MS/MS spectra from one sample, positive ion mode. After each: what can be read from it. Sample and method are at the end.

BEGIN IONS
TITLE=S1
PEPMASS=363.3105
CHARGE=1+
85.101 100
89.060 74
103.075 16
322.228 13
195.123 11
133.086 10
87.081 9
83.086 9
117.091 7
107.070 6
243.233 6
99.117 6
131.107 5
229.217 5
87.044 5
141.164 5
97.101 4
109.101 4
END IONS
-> Likely formula C20H42O5 ([M+H]+, ion C20H43O5+). RT 10.9 min.
Annotated peaks: 243.233: C15H31O2+; 229.217: C14H29O2+; 195.123: C8H19O5+; 141.164: C10H21+; 131.107: C7H15O2+; 117.091: C6H13O2+; 109.101: C8H13+; 107.070: C4H11O3+; 103.075: C5H11O2+; 99.117: C7H15+; 97.101: C7H13+; 87.081: C5H11O+; 87.044: C4H7O2+; 85.101: C6H13+; 83.086: C6H11+

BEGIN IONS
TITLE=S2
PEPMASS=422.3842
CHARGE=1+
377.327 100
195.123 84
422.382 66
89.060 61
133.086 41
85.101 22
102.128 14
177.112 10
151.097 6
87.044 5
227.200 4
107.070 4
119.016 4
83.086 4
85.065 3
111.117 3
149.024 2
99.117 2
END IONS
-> Likely formula C23H48O5 ([M+NH4]+, ion C23H52NO5+). RT 11.0 min.
Annotated peaks: 422.382: C23H52NO5+ (precursor); 377.327: C21H45O5+ (loss of C2H7N); 227.200: C14H27O2+; 195.123: C8H19O5+; 151.097: C6H15O4+; 107.070: C4H11O3+; 87.044: C4H7O2+; 85.101: C6H13+
Structure candidates for C23H48O5 [M+NH4]+, most likely first: 2-[2-[2-(2-pentadecoxyethoxy)ethoxy]ethoxy]ethanol, CCCCCCCCCCCCCCCOCCOCCOCCOCCO (0.45); CCCCCCCCCCCC(C)CCOCCOCCOCCOCCO (in silico) (0.03); something else (0.52)

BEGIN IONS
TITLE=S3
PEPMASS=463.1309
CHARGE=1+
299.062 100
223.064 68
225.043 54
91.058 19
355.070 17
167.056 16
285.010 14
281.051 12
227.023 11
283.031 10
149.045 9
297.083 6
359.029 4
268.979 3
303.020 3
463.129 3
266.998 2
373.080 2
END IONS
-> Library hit: S(=O)(=O)(c1cccc2c1CC(C(=O)O)C2)N1C(C)CN(c2ccc(OC(F)(F)F)cc2)CC1C; C23H25F3N2O5S; [M+H-2H2O]+. RT 11.0 min.
Annotated peaks: 463.129: C23H22F3N2O3S+ (precursor); 373.080: C19H12F3N2O3+ (loss of C4H10S); 359.029: C17H9F2N2O3S+; 303.020: C15H6F3N2S+; 299.062: C16H9F2N2O2+; 297.083: C20H10FN2+; 283.031: C15H9NO3S+•; 91.058: C4H11S+

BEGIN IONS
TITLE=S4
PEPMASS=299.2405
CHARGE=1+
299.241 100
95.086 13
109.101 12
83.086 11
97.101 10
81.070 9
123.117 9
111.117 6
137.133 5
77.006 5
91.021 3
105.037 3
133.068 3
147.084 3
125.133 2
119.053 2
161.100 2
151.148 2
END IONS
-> Likely formula C18H34OS ([M+H]+, ion C18H35OS+). RT 11.0 min.
Annotated peaks: 299.241: C18H35OS+ (precursor); 161.100: C8H17OS+; 151.148: C11H19+; 147.084: C7H15OS+; 137.133: C10H17+; 133.068: C6H13OS+; 125.133: C9H17+; 123.117: C9H15+; 119.053: C5H11OS+; 111.117: C8H15+; 109.101: C8H13+; 105.037: C4H9OS+; 97.101: C7H13+; 95.086: C7H11+; 91.021: C3H7OS+; 83.086: C6H11+; 81.070: C6H9+; 77.006: C2H5OS+

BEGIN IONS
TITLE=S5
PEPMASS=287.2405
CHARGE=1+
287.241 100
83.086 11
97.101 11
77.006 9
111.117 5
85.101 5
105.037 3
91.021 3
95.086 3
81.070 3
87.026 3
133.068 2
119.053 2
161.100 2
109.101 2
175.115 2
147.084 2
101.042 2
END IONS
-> Likely formula C17H34OS ([M+H]+, ion C17H35OS+). RT 11.0 min.
Annotated peaks: 287.241: C17H35OS+ (precursor); 175.115: C9H19OS+; 161.100: C8H17OS+; 147.084: C7H15OS+; 133.068: C6H13OS+; 119.053: C5H11OS+; 111.117: C8H15+; 109.101: C8H13+; 105.037: C4H9OS+; 101.042: C5H9S+; 97.101: C7H13+; 95.086: C7H11+; 91.021: C3H7OS+; 87.026: C4H7S+; 85.101: C6H13+; 83.086: C6H11+; 81.070: C6H9+; 77.006: C2H5OS+

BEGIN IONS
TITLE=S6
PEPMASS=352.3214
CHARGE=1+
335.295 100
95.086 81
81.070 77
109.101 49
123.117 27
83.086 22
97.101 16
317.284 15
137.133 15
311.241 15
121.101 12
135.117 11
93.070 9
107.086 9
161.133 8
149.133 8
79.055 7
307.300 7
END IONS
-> Composition C22H42NO2+; not identified further. RT 11.1 min.
Annotated peaks: 335.295: C22H39O2+ (loss of NH3); 317.284: C22H37O+ (loss of H2O + NH3); 307.300: C21H39O+ (loss of CH3NO); 161.133: C12H17+; 149.133: C11H17+; 137.133: C10H17+; 135.117: C10H15+; 123.117: C9H15+; 121.101: C9H13+; 109.101: C8H13+; 107.086: C8H11+; 97.101: C7H13+; 95.086: C7H11+; 93.070: C7H9+; 83.086: C6H11+; 81.070: C6H9+; 79.055: C6H7+

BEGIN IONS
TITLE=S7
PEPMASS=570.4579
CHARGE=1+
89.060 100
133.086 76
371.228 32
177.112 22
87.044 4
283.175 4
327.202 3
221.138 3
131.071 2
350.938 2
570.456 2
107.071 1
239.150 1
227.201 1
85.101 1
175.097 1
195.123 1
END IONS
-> Likely formula C29H60O9 ([M+NH4]+, ion C29H64NO9+). Likely class: Organooxygen compounds. RT 11.1 min.
Annotated peaks: 570.456: C29H64NO9+ (precursor); 371.228: C16H35O9+; 177.112: C8H17O4+; 133.086: C6H13O3+; 89.060: C4H9O2+; 87.044: C4H7O2+
Structure candidates for C29H60O9 [M+NH4]+, most likely first: CCCCCCCCCCCC(C)OCCOCCOCCOCCOCCOCCOCCOCCO (0.26); CCCCCCCCCCCCCOCCOCCOCCOCCOCCOCCOCCOCCO (0.14); CCCCCCCCCCC(CC)OCCOCCOCCOCCOCCOCCOCCOCCO (in silico) (0.04); CCCCCCC(CCCCCC)OCCOCCOCCOCCOCCOCCOCCOCCO (in silico) (0.03); something else (0.53)

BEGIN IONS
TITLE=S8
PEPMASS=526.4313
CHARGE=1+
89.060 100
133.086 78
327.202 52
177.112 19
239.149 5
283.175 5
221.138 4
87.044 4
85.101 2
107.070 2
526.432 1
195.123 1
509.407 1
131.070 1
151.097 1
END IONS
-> Likely formula C27H56O8 ([M+NH4]+, ion C27H60NO8+). Likely class: Organooxygen compounds. RT 11.1 min.
Annotated peaks: 526.432: C27H60NO8+ (precursor); 327.202: C14H31O8+; 283.175: C12H27O7+; 239.149: C10H23O6+
Structure candidates for C27H56O8 [M+NH4]+, most likely first: CCCCCCCCCCCCCOCCOCCOCCOCCOCCOCCOCCO (0.19); CCCCCCCCCCCC(C)OCCOCCOCCOCCOCCOCCOCCO (in silico) (0.10); something else (0.71)

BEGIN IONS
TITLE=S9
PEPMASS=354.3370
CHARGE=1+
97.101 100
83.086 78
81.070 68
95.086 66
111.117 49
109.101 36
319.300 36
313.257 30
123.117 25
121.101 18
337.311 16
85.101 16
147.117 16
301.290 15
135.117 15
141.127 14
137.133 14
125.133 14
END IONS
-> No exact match. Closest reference: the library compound, NCCCCCCCCCCCCCCCC(=O)C1CCCCC1 ([M+H]+ 338.3417), shifted by +15.9949 (+O). Likely C22H43NO2, observed as [M+H]+. Treat the relationship as a lead only. RT 11.2 min.
Annotated peaks: 337.311: C22H41O2+ (loss of NH3); 319.300: C22H39O+ (loss of H2O + NH3); 141.127: C9H17O+; 135.117: C10H15+; 125.133: C9H17+; 123.117: C9H15+; 121.101: C9H13+; 111.117: C8H15+; 109.101: C8H13+; 97.101: C7H13+; 95.086: C7H11+; 85.101: C6H13+; 83.086: C6H11+; 81.070: C6H9+

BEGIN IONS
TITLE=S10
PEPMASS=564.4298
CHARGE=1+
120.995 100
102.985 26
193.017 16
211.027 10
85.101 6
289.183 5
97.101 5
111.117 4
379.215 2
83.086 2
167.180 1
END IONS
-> Composition C30H62NO6S+; not identified further. RT 11.2 min.
Annotated peaks: 289.183: C15H29O3S+; 211.027: C6H11O6S+; 193.017: C6H9O5S+; 120.995: C3H5O3S+; 111.117: C8H15+; 102.985: C3H3O2S+; 97.101: C7H13+; 85.101: C6H13+

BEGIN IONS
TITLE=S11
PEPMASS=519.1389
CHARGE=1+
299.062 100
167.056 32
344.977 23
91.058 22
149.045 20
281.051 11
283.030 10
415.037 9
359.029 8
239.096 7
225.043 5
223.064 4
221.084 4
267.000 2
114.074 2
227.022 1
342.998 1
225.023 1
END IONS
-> Unknown. RT 11.3 min.

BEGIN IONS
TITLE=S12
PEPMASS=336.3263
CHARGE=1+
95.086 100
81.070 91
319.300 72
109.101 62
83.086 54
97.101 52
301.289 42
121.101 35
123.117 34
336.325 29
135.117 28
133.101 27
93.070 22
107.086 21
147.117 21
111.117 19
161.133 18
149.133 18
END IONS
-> Likely formula C22H41NO ([M+H]+, ion C22H42NO+). RT 11.3 min.
Annotated peaks: 336.325: C22H42NO+ (precursor); 319.300: C22H39O+ (loss of NH3); 301.289: C22H37+ (loss of H2O + NH3); 161.133: C12H17+; 149.133: C11H17+; 147.117: C11H15+; 135.117: C10H15+; 133.101: C10H13+; 123.117: C9H15+; 121.101: C9H13+; 111.117: C8H15+; 109.101: C8H13+; 107.086: C8H11+; 97.101: C7H13+; 95.086: C7H11+; 93.070: C7H9+; 83.086: C6H11+; 81.070: C6H9+

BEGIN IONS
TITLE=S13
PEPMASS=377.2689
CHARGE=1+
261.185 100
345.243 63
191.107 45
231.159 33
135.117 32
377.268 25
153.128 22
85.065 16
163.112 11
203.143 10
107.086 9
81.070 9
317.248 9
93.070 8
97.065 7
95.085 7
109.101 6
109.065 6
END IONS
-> Composition C23H37O4+; not identified further. RT 11.3 min.
Annotated peaks: 377.268: C23H37O4+ (precursor); 345.243: C22H33O3+ (loss of CH4O); 317.248: C21H33O2+ (loss of C2H4O2); 261.185: C17H25O2+; 231.159: C12H23O4+; 203.143: C14H19O+; 191.107: C12H15O2+; 163.112: C11H15O+; 153.128: C10H17O+; 135.117: C10H15+; 109.101: C8H13+; 109.065: C7H9O+; 107.086: C8H11+; 97.065: C6H9O+; 95.085: C7H11+; 93.070: C7H9+; 85.065: C5H9O+; 81.070: C6H9+

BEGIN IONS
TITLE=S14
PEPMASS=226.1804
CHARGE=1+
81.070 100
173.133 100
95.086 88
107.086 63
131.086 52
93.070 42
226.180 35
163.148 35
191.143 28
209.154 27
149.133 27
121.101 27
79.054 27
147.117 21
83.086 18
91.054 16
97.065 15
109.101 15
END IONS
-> Level 3: related to the [M+H-H2O]+ ion of Brassylic acid, O=C(O)CCCCCCCCCCCC(=O)O, with +HN -O (-0.9840 Da). Ion formula C13H24NO2+. Most simply O replaced by NH (such as acid to amide), position undetermined. The formula is firmer than the structure. RT 11.4 min.
Annotated peaks: 226.180: C13H24NO2+ (precursor); 209.154: C13H21O2+ (loss of NH3); 191.143: C13H19O+ (loss of H2O + NH3); 173.133: C13H17+ (loss of 2 H2O + NH3); 163.148: C12H19+ (loss of CH5NO2); 149.133: C11H17+ (loss of C2H7NO2); 147.117: C11H15+ (loss of C2H9NO2); 131.086: C10H11+ (loss of C3H13NO2); 121.101: C9H13+; 109.101: C8H13+; 107.086: C8H11+; 97.065: C6H9O+; 95.086: C7H11+; 93.070: C7H9+; 91.054: C7H7+; 83.086: C6H11+; 81.070: C6H9+; 79.054: C6H7+

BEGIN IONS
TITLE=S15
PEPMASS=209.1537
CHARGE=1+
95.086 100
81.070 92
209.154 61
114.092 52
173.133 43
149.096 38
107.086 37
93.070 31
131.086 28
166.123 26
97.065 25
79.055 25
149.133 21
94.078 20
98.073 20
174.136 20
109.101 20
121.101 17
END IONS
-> Composition C13H21O2+; not identified further. May be an in-source fragment of S14. RT 11.4 min.
Annotated peaks: 209.154: C13H21O2+ (precursor); 173.133: C13H17+ (loss of 2 H2O); 149.133: C11H17+ (loss of C2H4O2); 149.096: C10H13O+ (loss of C3H8O); 131.086: C10H11+ (loss of C3H10O2); 121.101: C9H13+ (loss of C4H8O2); 109.101: C8H13+; 107.086: C8H11+; 97.065: C6H9O+; 95.086: C7H11+; 93.070: C7H9+; 81.070: C6H9+; 79.055: C6H7+

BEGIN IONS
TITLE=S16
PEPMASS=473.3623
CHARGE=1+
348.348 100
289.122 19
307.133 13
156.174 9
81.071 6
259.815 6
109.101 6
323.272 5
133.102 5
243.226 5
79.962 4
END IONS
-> Unknown. RT 11.4 min.

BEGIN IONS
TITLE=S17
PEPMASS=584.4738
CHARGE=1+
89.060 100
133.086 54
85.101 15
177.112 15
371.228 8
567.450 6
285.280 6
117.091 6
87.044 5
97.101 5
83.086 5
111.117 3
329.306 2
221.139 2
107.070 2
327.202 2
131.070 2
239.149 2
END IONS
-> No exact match. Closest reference: Polidocanol, CCCCCCCCCCCCOCCOCCOCCOCCOCCOCCOCCOCCOCCO ([M+NH4]+ 600.4681), shifted by -15.9949 (-O). Formula C30H62O9, [M+NH4]+. Probably one oxygen fewer (a deoxy form); the site is not known. The link is tentative. RT 11.4 min.
Annotated peaks: 371.228: C16H35O9+; 327.202: C14H31O8+; 285.280: C18H37O2+; 239.149: C10H23O6+; 221.139: C10H21O5+; 177.112: C8H17O4+; 133.086: C6H13O3+; 131.070: C6H11O3+; 117.091: C6H13O2+; 111.117: C8H15+; 107.070: C4H11O3+; 97.101: C7H13+; 89.060: C4H9O2+; 87.044: C4H7O2+; 85.101: C6H13+; 83.086: C6H11+

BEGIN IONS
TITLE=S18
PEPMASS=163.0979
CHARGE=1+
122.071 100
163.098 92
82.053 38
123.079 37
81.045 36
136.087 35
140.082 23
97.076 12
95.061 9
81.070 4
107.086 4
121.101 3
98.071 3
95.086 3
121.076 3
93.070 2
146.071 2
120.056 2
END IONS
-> Composition C8H11N4+; not identified further. RT 11.4 min.
Annotated peaks: 163.098: C8H11N4+ (precursor); 136.087: C7H10N3+ (loss of HCN); 123.079: C6H9N3+•; 122.071: C6H8N3+ (loss of C2H3N); 97.076: C5H9N2+ (loss of C3H2N2); 95.061: C5H7N2+ (loss of C3H4N2); 81.070: C6H9+ (loss of C2H2N4); 81.045: C4H5N2+ (loss of C4H6N2)

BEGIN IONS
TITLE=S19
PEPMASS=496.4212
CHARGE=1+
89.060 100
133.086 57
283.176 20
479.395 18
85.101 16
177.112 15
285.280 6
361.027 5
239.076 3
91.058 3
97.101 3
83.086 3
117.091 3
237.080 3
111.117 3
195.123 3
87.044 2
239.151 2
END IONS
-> Likely formula C26H54O7 ([M+NH4]+, ion C26H58NO7+). Likely class: Organooxygen compounds. RT 11.4 min.
Annotated peaks: 479.395: C26H55O7+ (loss of NH3); 283.176: C12H27O7+; 85.101: C6H13+
Structure candidates for C26H54O7 [M+NH4]+, most likely first: 3,6,9,12,15,18-Hexaoxadotriacontan-1-ol, CCCCCCCCCCCCCCOCCOCCOCCOCCOCCOCCO (0.57); something else (0.43)

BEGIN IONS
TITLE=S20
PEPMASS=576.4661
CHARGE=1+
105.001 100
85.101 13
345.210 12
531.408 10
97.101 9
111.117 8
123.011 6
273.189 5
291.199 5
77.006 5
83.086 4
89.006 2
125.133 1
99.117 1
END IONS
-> Likely formula C32H62O5S ([M+NH4]+, ion C32H66NO5S+). RT 11.5 min.
Annotated peaks: 531.408: C30H59O5S+ (loss of C2H7N); 291.199: C15H31O3S+; 273.189: C15H29O2S+; 123.011: C3H7O3S+; 111.117: C8H15+; 105.001: C3H5O2S+; 97.101: C7H13+; 85.101: C6H13+; 83.086: C6H11+; 77.006: C2H5OS+

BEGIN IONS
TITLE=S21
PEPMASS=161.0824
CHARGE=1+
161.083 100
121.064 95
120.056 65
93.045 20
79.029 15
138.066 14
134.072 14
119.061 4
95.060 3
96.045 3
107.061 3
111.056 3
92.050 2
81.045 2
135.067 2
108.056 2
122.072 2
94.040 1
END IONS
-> Composition C8H9N4+; not identified further. RT 11.6 min.
Annotated peaks: 161.083: C8H9N4+ (precursor); 134.072: C7H8N3+ (loss of HCN); 121.064: C6H7N3+•; 120.056: C6H6N3+ (loss of C2H3N); 119.061: C7H7N2+ (loss of CH2N2); 93.045: C5H5N2+ (loss of C3H4N2); 79.029: C4H3N2+ (loss of C4H6N2)

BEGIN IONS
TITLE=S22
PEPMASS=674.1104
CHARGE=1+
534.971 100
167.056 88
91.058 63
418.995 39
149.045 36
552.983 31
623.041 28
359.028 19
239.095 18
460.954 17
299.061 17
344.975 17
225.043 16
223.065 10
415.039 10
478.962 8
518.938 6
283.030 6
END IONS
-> No annotation. RT 11.6 min.

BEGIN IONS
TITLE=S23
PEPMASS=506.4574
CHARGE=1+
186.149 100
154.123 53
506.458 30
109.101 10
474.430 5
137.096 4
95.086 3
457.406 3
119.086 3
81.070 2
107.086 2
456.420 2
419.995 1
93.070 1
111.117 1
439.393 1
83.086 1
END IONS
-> Composition C32H60NO3+; not identified further. RT 11.8 min.
Annotated peaks: 506.458: C32H60NO3+ (precursor); 186.149: C10H20NO2+; 154.123: C9H16NO+; 137.096: C9H13O+; 109.101: C8H13+

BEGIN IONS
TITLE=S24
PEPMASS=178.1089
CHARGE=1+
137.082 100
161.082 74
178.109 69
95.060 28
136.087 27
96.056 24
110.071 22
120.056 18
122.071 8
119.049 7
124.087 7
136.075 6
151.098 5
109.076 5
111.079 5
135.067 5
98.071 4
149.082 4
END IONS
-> Composition C8H12N5+; not identified further. RT 11.9 min.
Annotated peaks: 178.109: C8H12N5+ (precursor); 161.082: C8H9N4+ (loss of NH3); 151.098: C7H11N4+ (loss of HCN); 137.082: C6H9N4+ (loss of C2H3N); 136.087: C7H10N3+ (loss of CH2N2); 135.067: C6H7N4+ (loss of C2H5N); 124.087: C6H10N3+ (loss of C2H2N2); 122.071: C6H8N3+ (loss of C2H4N2); 120.056: C6H6N3+ (loss of C2H6N2); 110.071: C5H8N3+ (loss of C3H4N2); 109.076: C6H9N2+ (loss of C2H3N3); 98.071: C4H8N3+ (loss of C4H4N2); 96.056: C4H6N3+ (loss of C4H6N2); 95.060: C5H7N2+ (loss of C3H5N3)

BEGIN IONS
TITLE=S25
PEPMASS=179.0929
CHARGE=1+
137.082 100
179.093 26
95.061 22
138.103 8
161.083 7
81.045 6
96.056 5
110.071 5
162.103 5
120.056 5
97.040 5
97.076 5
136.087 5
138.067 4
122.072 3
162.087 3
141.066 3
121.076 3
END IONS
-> Composition C8H11N4O+; not identified further. RT 11.9 min.
Annotated peaks: 179.093: C8H11N4O+ (precursor); 161.083: C8H9N4+ (loss of H2O); 137.082: C6H9N4+ (loss of C2H2O); 136.087: C7H10N3+ (loss of HNCO); 120.056: C6H6N3+ (loss of C2H5NO); 110.071: C5H8N3+ (loss of C3H3NO); 97.076: C5H9N2+ (loss of C3H2N2O); 97.040: C4H5N2O+ (loss of C4H6N2); 96.056: C4H6N3+ (loss of C4H5NO); 95.061: C5H7N2+ (loss of C3H4N2O); 81.045: C4H5N2+ (loss of C4H6N2O)

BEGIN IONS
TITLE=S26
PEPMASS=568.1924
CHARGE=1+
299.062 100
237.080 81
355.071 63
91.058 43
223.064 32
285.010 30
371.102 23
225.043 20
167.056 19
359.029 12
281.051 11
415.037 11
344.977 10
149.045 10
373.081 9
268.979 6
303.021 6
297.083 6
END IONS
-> Unknown. RT 11.9 min.

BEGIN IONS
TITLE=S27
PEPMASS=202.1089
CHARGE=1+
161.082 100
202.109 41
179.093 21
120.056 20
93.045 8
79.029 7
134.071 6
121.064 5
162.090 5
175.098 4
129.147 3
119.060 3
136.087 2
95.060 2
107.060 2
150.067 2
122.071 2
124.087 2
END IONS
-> Composition C10H12N5+; not identified further. RT 11.9 min.
Annotated peaks: 202.109: C10H12N5+ (precursor); 161.082: C8H9N4+ (loss of C2H3N); 134.071: C7H8N3+ (loss of C3H4N2); 120.056: C6H6N3+ (loss of C4H6N2); 93.045: C5H5N2+; 79.029: C4H3N2+

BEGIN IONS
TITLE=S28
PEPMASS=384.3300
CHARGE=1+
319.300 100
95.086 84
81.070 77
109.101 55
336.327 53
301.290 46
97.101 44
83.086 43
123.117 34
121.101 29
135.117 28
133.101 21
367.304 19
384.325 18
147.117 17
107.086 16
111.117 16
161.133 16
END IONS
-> Likely formula C23H45NOS ([M+H]+, ion C23H46NOS+). RT 11.9 min.
Annotated peaks: 367.304: C23H43OS+ (loss of NH3); 336.327: C22H42NO+ (loss of CH4S); 319.300: C22H39O+ (loss of CH7NS); 301.290: C22H37+ (loss of CH9NOS); 161.133: C12H17+; 147.117: C11H15+; 135.117: C10H15+; 133.101: C10H13+; 123.117: C9H15+; 121.101: C9H13+; 111.117: C8H15+; 109.101: C8H13+; 107.086: C8H11+; 97.101: C7H13+; 95.086: C7H11+; 83.086: C6H11+; 81.070: C6H9+

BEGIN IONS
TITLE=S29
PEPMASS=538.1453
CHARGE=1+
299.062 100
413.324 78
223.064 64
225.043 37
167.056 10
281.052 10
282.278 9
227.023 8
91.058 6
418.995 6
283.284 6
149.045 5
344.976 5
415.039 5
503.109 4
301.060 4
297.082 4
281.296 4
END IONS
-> Unknown. RT 12.0 min.

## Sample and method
Source given for the study: environmental samples
Instrument: Q Exactive
Study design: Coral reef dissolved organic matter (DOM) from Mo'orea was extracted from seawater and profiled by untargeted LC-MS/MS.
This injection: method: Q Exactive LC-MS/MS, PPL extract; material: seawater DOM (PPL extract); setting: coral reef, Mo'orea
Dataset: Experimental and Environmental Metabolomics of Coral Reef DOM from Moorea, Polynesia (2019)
